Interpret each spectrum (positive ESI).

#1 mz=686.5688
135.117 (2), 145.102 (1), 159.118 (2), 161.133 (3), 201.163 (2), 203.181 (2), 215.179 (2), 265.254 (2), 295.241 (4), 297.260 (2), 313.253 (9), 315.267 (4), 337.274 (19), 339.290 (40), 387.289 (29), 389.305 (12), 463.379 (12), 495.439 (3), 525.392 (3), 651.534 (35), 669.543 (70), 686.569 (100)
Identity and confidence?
[M+NH4]+ of DG 40:6, C43H72O5 (rule-based lipid annotation). Only the total of carbons and double bonds is known. Observed at 454 s.
Peak assignments: 295.241 C22H31+; 313.253 C22H33O+; 315.267 C22H35O+; 337.274 C21H37O3+; 339.290 C21H39O3+; 387.289 C25H39O3+; 389.305 C25H41O3+; 463.379 C29H51O4+; 495.439 C31H59O4+; 651.534 C43H71O4+; 669.543 C43H73O5+; 686.569 C43H76NO5+ precursor

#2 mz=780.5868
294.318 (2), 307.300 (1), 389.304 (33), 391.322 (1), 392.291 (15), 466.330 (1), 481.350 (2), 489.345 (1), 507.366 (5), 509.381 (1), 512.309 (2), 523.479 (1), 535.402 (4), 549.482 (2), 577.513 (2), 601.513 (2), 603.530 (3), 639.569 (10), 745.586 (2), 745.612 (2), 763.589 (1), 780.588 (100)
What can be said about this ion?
C45H83NO7P+; most likely C45H82NO7P as [M+H]+. No structure assigned. Confidence 0.95. Observed at 455 s.
Peak assignments: 294.318 C20H40N+; 389.304 C25H41O3+; 392.291 C20H43NO4P+; 639.569 C43H75O3+; 780.588 C45H83NO7P+ precursor

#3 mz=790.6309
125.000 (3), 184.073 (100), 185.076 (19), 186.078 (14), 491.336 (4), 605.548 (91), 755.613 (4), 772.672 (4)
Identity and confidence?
Lipid: PC 36:0 (C44H88NO8P, [M+H]+). Observed at 455 s.
Peak assignments: 184.073 C5H15NO4P+; 605.548 C39H73O4+

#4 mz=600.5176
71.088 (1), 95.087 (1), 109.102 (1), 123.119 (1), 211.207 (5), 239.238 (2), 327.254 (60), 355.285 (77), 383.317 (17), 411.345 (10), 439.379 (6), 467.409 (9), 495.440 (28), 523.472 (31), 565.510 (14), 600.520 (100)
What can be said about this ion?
[M+NH4]+ of TG 32:0, C35H66O6 (rule-based lipid annotation). Sum composition; the individual chains are not resolved. Observed at 461 s.
Peak assignments: 211.207 C14H27O+; 327.254 C19H35O4+; 355.285 C21H39O4+; 383.317 C23H43O4+; 411.345 C25H47O4+; 439.379 C27H51O4+; 467.409 C29H55O4+; 495.440 C31H59O4+; 523.472 C33H63O4+; 600.520 C35H70NO6+ precursor

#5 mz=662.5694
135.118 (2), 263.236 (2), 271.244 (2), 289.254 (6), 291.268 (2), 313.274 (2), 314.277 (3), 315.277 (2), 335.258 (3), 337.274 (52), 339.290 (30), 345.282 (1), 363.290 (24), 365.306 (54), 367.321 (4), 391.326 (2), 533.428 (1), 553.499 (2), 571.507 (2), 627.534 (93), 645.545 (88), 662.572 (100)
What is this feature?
DG 38:4, C41H72O5, [M+NH4]+; diacylglycerol by its class-specific fragments. Observed at 461 s.
Peak assignments: 289.254 C20H33O+; 337.274 C21H37O3+; 339.290 C21H39O3+; 363.290 C23H39O3+; 365.306 C23H41O3+; 367.321 C23H43O3+; 627.534 C41H71O4+; 645.545 C41H73O5+; 662.572 C41H76NO5+ precursor

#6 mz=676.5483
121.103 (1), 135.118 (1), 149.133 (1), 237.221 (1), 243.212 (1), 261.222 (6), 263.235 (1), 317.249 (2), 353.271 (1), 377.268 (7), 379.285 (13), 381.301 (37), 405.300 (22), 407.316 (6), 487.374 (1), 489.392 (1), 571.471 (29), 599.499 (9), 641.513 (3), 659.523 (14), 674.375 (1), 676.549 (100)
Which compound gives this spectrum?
triacylglycerol; TG 38:4; C41H70O6; [M+NH4]+. Observed at 461 s.
Peak assignments: 261.222 C18H29O+; 317.249 C21H33O2+; 377.268 C23H37O4+; 379.285 C23H39O4+; 381.301 C23H41O4+; 405.300 C25H41O4+; 407.316 C25H43O4+; 571.471 C37H63O4+; 641.513 C41H69O5+; 659.523 C41H71O6+; 676.549 C41H74NO6+ precursor

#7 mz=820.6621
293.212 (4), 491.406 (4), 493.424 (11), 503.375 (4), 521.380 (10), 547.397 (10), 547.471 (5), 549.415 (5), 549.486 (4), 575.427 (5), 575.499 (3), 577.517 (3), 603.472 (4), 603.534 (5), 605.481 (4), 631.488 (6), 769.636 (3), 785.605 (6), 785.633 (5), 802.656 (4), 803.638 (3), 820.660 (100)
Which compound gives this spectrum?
Composition C49H90NO8+; not identified further. Confidence 0.95. Observed at 465 s.
Peak assignments: 293.212 C18H29O3+; 493.424 C31H57O4+; 503.375 C31H51O5+; 547.397 C33H55O6+; 547.471 C35H63O4+; 549.415 C33H57O6+; 549.486 C35H65O4+; 575.427 C35H59O6+; 577.517 C37H69O4+; 603.534 C39H71O4+; 605.481 C37H65O6+; 785.633 C49H85O7+; 802.656 C49H88NO7+; 803.638 C49H87O8+; 820.660 C49H90NO8+ precursor

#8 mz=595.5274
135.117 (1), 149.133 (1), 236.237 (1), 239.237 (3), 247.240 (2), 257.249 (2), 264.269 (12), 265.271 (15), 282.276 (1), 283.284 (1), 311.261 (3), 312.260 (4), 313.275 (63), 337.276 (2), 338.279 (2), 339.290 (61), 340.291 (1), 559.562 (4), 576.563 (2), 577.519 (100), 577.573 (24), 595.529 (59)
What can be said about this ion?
Best ion formula, uncertain: C37H71O5+. Observed at 471 s.
Peak assignments: 313.275 C19H37O3+; 339.290 C21H39O3+; 577.519 C37H69O4+; 595.529 C37H71O5+ precursor

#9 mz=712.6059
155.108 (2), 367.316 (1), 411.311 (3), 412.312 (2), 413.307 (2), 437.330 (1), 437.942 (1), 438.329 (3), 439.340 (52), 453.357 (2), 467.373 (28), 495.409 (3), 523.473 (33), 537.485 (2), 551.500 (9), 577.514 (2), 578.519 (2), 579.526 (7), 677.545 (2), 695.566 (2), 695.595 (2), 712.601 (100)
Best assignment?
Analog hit: TG 38:0 | [M+NH4]+ | delta +27.9949 | +CO. 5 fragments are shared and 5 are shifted. So [M+NH4]+ of C42H78O7. The scaffold is a hypothesis. Observed at 472 s.
Peak assignments: 155.108 C9H15O2+; 411.311 C24H43O5+; 439.340 C26H47O5+; 453.357 C27H49O5+; 467.373 C28H51O5+; 523.473 C33H63O4+; 551.500 C35H67O4+

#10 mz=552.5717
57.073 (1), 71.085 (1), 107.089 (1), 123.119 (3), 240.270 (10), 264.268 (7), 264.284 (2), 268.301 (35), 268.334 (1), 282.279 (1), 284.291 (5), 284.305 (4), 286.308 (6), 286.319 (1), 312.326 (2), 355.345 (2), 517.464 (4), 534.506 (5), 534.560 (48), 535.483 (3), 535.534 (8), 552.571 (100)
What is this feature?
C36H74NO2+; most likely C36H73NO2 as [M+H]+. No structure assigned. Confidence 0.94. Observed at 476 s.
Peak assignments: 240.270 C16H34N+; 264.268 C18H34N+; 268.301 C18H38N+; 534.560 C36H72NO+; 552.571 C36H74NO2+ precursor
Structure candidates for C36H73NO2 [M+H]+, most likely first: N-[(2S,3R)-3-hydroxyoctadecan-2-yl]octadecanamide, CCCCCCCCCCCCCCCCCC(=O)NC(C)C(O)CCCCCCCCCCCCCCC 0.30; N-(12-hydroxyoctadecyl)octadecanamide, CCCCCCCCCCCCCCCCCC(=O)NCCCCCCCCCCCC(O)CCCCCC 0.04; none of these 0.66

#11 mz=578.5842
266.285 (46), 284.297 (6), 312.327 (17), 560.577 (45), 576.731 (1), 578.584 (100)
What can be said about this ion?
Composition C38H76NO2+; not identified further. Confidence 1.00. Observed at 479 s.
Peak assignments: 266.285 C18H36N+; 284.297 C18H38NO+; 312.327 C20H42NO+; 560.577 C38H74NO+; 578.584 C38H76NO2+ precursor

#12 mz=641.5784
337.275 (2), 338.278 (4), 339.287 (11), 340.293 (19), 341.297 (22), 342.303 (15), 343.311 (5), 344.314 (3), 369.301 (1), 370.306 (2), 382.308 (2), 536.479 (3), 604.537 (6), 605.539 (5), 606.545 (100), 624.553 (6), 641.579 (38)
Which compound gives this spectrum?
Composition C38H77N2O5+; not identified further. This ion alone may not settle the call. Confidence 0.94. Observed at 480 s.
Peak assignments: 341.297 C23H37N2+; 343.311 C23H39N2+; 606.545 C38H72NO4+; 624.553 C38H74NO5+; 641.579 C38H77N2O5+ precursor

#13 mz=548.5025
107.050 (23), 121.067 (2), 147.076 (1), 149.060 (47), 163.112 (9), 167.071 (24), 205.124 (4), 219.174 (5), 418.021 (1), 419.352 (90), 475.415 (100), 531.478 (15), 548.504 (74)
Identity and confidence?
Composition C35H66NO3+; not identified further. Confidence 1.00. Observed at 484 s.
Peak assignments: 107.050 C7H7O+; 149.060 C9H9O2+; 163.112 C11H15O+; 167.071 C9H11O3+; 205.124 C13H17O2+; 219.174 C15H23O+; 419.352 C27H47O3+; 475.415 C31H55O3+; 531.478 C35H63O3+; 548.504 C35H66NO3+ precursor

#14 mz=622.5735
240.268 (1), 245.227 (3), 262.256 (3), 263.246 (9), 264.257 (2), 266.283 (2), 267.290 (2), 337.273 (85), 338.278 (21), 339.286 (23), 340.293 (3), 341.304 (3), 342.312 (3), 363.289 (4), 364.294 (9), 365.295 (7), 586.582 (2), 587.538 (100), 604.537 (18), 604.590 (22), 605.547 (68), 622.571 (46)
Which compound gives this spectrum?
C39H76NO4+; most likely C39H72O4 as [M+NH4]+. No structure assigned. Confidence 0.98. Observed at 484 s.
Peak assignments: 337.273 C21H37O3+; 587.538 C39H71O3+; 605.547 C39H73O4+; 622.571 C39H76NO4+ precursor

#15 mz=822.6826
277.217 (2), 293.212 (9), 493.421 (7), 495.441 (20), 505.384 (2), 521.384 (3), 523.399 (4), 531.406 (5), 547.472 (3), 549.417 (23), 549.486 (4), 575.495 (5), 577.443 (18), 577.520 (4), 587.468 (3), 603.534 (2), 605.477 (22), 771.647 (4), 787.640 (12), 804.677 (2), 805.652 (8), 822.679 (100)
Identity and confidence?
Composition C49H92NO8+; not identified further. Confidence 0.99. Observed at 485 s.
Peak assignments: 277.217 C18H29O2+; 293.212 C18H29O3+; 495.441 C31H59O4+; 521.384 C31H53O6+; 523.399 C31H55O6+; 547.472 C35H63O4+; 549.417 C33H57O6+; 549.486 C35H65O4+; 577.443 C35H61O6+; 577.520 C37H69O4+; 603.534 C39H71O4+; 605.477 C37H65O6+; 787.640 C49H87O7+; 804.677 C49H90NO7+; 805.652 C49H89O8+; 822.679 C49H92NO8+ precursor

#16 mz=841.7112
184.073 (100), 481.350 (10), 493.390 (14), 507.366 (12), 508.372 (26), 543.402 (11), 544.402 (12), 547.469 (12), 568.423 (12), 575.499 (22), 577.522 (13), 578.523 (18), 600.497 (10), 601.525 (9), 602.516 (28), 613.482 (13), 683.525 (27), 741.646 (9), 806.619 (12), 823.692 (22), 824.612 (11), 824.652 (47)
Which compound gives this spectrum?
[M+H]+ of SM 44:2;O2, C49H97N2O6P (rule-based lipid annotation). Observed at 485 s.
Peak assignments: 184.073 C5H15NO4P+

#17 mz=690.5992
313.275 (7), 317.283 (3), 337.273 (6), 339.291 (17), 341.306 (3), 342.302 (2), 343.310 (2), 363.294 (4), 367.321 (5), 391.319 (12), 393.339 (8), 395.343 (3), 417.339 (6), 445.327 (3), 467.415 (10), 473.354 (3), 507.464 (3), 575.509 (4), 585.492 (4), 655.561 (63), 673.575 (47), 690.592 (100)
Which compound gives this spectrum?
[M+NH4]+ of DG 40:4, C43H76O5 (rule-based lipid annotation). Sum composition; the individual chains are not resolved. Observed at 492 s.
Peak assignments: 313.275 C19H37O3+; 317.283 C22H37O+; 337.273 C21H37O3+; 339.291 C21H39O3+; 341.306 C21H41O3+; 367.321 C23H43O3+; 391.319 C25H43O3+; 393.339 C25H45O3+; 417.339 C27H45O3+; 673.575 C43H77O5+

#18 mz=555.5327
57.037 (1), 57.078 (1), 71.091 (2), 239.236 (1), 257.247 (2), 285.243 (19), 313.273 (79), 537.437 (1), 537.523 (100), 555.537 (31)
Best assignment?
Composition C35H71O4+; not identified further. Confidence 1.00. Observed at 497 s.
Peak assignments: 285.243 C17H33O3+; 313.273 C19H37O3+; 537.523 C35H69O3+; 555.537 C35H71O4+ precursor

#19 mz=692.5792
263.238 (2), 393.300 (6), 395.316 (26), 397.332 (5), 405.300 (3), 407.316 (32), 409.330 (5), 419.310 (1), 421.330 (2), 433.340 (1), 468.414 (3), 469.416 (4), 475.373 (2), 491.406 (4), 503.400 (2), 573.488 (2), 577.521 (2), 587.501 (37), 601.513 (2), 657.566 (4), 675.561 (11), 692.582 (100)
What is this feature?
Level 3: TG 39:3 | C42H74O6 | [M+NH4]+. Only the total of carbons and double bonds is known. Observed at 497 s.
Peak assignments: 263.238 C18H31O+; 393.300 C24H41O4+; 395.316 C24H43O4+; 397.332 C24H45O4+; 405.300 C25H41O4+; 407.316 C25H43O4+; 409.330 C25H45O4+; 421.330 C26H45O4+; 491.406 C31H55O4+; 573.488 C37H65O4+; 577.521 C37H69O4+; 587.501 C38H67O4+; 675.561 C42H75O6+; 692.582 C42H78NO6+ precursor

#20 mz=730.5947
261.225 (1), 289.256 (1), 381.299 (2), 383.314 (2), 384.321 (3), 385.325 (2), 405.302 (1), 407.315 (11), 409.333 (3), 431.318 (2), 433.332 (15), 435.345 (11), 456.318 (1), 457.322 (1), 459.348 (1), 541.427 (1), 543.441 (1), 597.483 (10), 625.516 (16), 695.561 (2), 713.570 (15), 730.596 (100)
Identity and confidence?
Lipid: TG 42:5 (C45H76O6, [M+NH4]+). Observed at 498 s.
Peak assignments: 381.299 C23H41O4+; 383.314 C23H43O4+; 405.302 C25H41O4+; 407.315 C25H43O4+; 409.333 C25H45O4+; 431.318 C27H43O4+; 433.332 C27H45O4+; 435.345 C27H47O4+; 459.348 C29H47O4+; 541.427 C35H57O4+; 543.441 C35H59O4+; 625.516 C41H69O4+; 695.561 C45H75O5+; 713.570 C45H77O6+; 730.596 C45H80NO6+ precursor

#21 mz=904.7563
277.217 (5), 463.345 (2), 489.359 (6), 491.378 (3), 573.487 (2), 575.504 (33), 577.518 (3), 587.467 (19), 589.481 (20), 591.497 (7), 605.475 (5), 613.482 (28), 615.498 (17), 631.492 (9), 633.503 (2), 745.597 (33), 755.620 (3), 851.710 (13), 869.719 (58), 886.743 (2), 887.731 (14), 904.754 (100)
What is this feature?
C55H102NO8+; most likely C55H98O8 as [M+NH4]+. No structure assigned. Confidence 0.96. Observed at 501 s.
Peak assignments: 277.217 C18H29O2+; 463.345 C28H47O5+; 489.359 C30H49O5+; 575.504 C37H67O4+; 577.518 C37H69O4+; 587.467 C37H63O5+; 589.481 C37H65O5+; 591.497 C37H67O5+; 605.475 C37H65O6+; 615.498 C39H67O5+; 631.492 C39H67O6+; 745.597 C46H81O7+; 851.710 C55H95O6+; 869.719 C55H97O7+; 887.731 C55H99O8+; 904.754 C55H102NO8+ precursor

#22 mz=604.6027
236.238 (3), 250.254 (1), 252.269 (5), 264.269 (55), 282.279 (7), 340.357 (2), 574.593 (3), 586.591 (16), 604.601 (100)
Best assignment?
Composition C40H78NO2+; not identified further. Class: Sphingolipids. Confidence 1.00. Observed at 502 s.
Peak assignments: 236.238 C16H30N+; 252.269 C17H34N+; 264.269 C18H34N+; 282.279 C18H36NO+; 574.593 C39H76NO+; 586.591 C40H76NO+; 604.601 C40H78NO2+ precursor

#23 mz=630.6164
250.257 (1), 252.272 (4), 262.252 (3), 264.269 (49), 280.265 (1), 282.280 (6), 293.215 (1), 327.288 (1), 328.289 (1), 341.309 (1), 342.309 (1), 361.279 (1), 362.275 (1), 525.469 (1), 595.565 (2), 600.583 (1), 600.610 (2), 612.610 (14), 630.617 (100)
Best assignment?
Composition C42H80NO2+; not identified further. Class: Sphingolipids. Confidence 1.00. Observed at 505 s.
Peak assignments: 262.252 C18H32N+; 264.269 C18H34N+; 282.280 C18H36NO+; 600.610 C41H78NO+; 612.610 C42H78NO+; 630.617 C42H80NO2+ precursor

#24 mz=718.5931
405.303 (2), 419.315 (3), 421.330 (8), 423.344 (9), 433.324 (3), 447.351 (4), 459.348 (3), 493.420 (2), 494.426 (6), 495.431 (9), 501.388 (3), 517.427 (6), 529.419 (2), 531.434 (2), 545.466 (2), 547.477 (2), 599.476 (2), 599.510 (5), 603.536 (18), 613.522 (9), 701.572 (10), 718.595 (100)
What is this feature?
Precursor ion composition C44H80NO6+; no structure assigned. Observed at 506 s.
Peak assignments: 405.303 C25H41O4+; 419.315 C26H43O4+; 421.330 C26H45O4+; 423.344 C26H47O4+; 447.351 C28H47O4+; 459.348 C29H47O4+; 517.427 C33H57O4+; 547.477 C35H63O4+; 603.536 C39H71O4+; 613.522 C40H69O4+; 701.572 C44H77O6+; 718.595 C44H80NO6+ precursor

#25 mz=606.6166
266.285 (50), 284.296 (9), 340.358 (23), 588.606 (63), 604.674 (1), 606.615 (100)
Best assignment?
Composition C40H80NO2+; not identified further. Confidence 1.00. Observed at 507 s.
Peak assignments: 266.285 C18H36N+; 284.296 C18H38NO+; 340.358 C22H46NO+; 588.606 C40H78NO+; 606.615 C40H80NO2+ precursor

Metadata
Species: Homo sapiens
Sample metadata: material: white adipose tissue; time: 7 days; dose: 1 uM; method: positive ion mode
Project: Metabolomics Workbench ST000675 - GNPS - Effects of rosiglitazone treatment on lipid composition
Accession: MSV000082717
